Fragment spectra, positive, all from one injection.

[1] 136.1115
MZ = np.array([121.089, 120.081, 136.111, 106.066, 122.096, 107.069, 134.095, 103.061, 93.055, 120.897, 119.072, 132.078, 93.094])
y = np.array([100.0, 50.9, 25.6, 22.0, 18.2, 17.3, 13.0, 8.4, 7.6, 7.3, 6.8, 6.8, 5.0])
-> Ion formula C9H14N+; adduct and structure open. It comes off at 560 s.
Peak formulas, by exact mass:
  106.066 = C7H8N+ loss of C2H6
  120.081 = C8H10N+ loss of CH4
  122.096 = C8H12N+ loss of CH2
  136.111 = precursor

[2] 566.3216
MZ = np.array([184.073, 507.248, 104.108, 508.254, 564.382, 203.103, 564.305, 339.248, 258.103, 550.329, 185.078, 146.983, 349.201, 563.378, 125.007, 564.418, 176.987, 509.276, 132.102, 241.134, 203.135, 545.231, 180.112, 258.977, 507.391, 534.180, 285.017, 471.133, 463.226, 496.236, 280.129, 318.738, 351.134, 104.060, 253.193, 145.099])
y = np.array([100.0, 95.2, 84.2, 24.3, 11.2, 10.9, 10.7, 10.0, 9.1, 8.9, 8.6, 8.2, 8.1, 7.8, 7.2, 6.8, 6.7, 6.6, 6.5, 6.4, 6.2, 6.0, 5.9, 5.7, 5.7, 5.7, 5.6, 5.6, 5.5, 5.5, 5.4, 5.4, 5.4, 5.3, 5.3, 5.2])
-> Ion formula C28H50NNaO7P+; adduct and structure open. Likely class: Glycerophospholipids. It comes off at 366 s.
Peak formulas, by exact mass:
  104.108 = C5H14NO+
  132.102 = C6H14NO2+
  203.103 = C11H16NaO2+
  351.134 = C16H25NaO5P+
  463.226 = C23H37NaO6P+ loss of C5H13NO
  496.236 = C23H40NNaO7P+ loss of C5H10
  507.248 = C25H41NaO7P+ loss of C3H9N

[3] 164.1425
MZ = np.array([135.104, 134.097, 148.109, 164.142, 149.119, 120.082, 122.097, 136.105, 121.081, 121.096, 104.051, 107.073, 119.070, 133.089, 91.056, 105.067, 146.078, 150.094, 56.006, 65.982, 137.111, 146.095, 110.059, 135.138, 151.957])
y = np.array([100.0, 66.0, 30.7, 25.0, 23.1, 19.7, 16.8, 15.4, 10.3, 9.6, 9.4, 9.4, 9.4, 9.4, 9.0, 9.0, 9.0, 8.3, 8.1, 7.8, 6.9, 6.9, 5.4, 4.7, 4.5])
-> Ion C11H18N+, likely [M+H]+ of C11H17N; structure open. It comes off at 597 s.
Peak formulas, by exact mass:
  120.082 = C8H10N+ loss of C3H8
  122.097 = C8H12N+ loss of C3H6
  134.097 = C9H12N+ loss of C2H6
  164.142 = precursor

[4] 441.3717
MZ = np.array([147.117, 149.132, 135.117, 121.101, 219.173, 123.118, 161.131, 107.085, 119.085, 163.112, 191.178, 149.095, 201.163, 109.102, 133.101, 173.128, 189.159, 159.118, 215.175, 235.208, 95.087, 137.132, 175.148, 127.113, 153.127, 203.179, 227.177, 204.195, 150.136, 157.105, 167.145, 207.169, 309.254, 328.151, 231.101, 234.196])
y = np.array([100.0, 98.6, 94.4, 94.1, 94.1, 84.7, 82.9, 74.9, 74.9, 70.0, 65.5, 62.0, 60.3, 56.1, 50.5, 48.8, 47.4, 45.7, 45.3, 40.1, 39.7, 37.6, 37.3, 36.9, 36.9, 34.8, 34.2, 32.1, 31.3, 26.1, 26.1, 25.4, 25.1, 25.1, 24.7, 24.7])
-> Ion formula C30H49O2+; adduct and structure open. It comes off at 408 s.
Peak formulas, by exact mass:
  107.085 = C8H11+
  109.102 = C8H13+
  119.085 = C9H11+
  121.101 = C9H13+
  123.118 = C9H15+
  127.113 = C8H15O+
  133.101 = C10H13+
  135.117 = C10H15+
  137.132 = C10H17+
  147.117 = C11H15+
  149.095 = C10H13O+
  149.132 = C11H17+
  153.127 = C10H17O+
  159.118 = C12H15+
  161.131 = C12H17+
  163.112 = C11H15O+
  175.148 = C13H19+
  191.178 = C14H23+
  201.163 = C15H21+
  203.179 = C15H23+
  219.173 = C15H23O+
  227.177 = C17H23+
  309.254 = C23H33+ loss of C7H16O2

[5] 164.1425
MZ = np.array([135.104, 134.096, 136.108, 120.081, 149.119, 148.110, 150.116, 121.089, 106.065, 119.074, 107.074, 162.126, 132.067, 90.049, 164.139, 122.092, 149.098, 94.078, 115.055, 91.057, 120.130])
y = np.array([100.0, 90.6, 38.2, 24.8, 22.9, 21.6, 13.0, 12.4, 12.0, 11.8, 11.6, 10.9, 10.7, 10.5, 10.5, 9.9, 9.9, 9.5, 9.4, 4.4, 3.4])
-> Ion C11H18N+, likely [M+H]+ of C11H17N; structure open. Likely class: Pyridines and derivatives. It comes off at 627 s.
Peak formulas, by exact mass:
  106.065 = C7H8N+ loss of C4H10
  120.081 = C8H10N+ loss of C3H8
  134.096 = C9H12N+ loss of C2H6
  148.110 = C10H14N+ loss of CH4

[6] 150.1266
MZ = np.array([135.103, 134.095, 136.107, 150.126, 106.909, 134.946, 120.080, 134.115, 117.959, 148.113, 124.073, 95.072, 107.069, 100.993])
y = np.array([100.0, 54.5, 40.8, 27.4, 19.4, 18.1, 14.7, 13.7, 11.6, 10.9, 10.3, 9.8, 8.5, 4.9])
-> Ion formula C10H16N+; adduct and structure open. It comes off at 61 s.
Peak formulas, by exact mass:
  120.080 = C8H10N+ loss of C2H6
  134.095 = C9H12N+ loss of CH4
  150.126 = precursor

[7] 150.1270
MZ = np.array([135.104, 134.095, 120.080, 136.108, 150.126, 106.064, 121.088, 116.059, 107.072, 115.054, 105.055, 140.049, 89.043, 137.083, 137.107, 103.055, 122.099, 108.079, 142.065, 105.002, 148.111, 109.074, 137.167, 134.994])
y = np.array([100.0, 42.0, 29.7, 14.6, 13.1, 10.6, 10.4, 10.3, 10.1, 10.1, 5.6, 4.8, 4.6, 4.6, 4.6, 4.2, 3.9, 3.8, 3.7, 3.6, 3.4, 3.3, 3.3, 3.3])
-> Ion formula C10H16N+; adduct and structure open. Likely class: Pyridines and derivatives. It comes off at 299 s.
Peak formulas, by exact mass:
  106.064 = C7H8N+ loss of C3H8
  120.080 = C8H10N+ loss of C2H6
  134.095 = C9H12N+ loss of CH4
  150.126 = precursor

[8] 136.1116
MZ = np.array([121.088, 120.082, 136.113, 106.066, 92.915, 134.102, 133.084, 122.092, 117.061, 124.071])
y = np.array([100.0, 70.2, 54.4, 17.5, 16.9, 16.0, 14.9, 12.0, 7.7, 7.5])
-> Ion formula C9H14N+; adduct and structure open. Likely class: Pyridines and derivatives. It comes off at 525 s.
Peak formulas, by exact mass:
  106.066 = C7H8N+ loss of C2H6
  120.082 = C8H10N+ loss of CH4
  136.113 = precursor

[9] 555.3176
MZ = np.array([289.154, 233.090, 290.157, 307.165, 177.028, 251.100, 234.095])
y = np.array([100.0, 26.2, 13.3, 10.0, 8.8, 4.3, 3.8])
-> Ion formula C24H54NaO8P2+; adduct and structure open. It comes off at 371 s.
Peak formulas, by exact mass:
  177.028 = C4H11NaO4P+
  233.090 = C8H19NaO4P+

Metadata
Organism listed for the study: Scleractinia
Acquired on: maXis
Preparation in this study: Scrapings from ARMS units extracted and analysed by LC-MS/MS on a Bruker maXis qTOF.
Run details: material: ARMS unit scrapings; setting: coral reef with pH gradient, Papua New Guinea; method: maXis qTOF LC-MS
Data set: Papua New Guinea pH gradient ARMS
Accession: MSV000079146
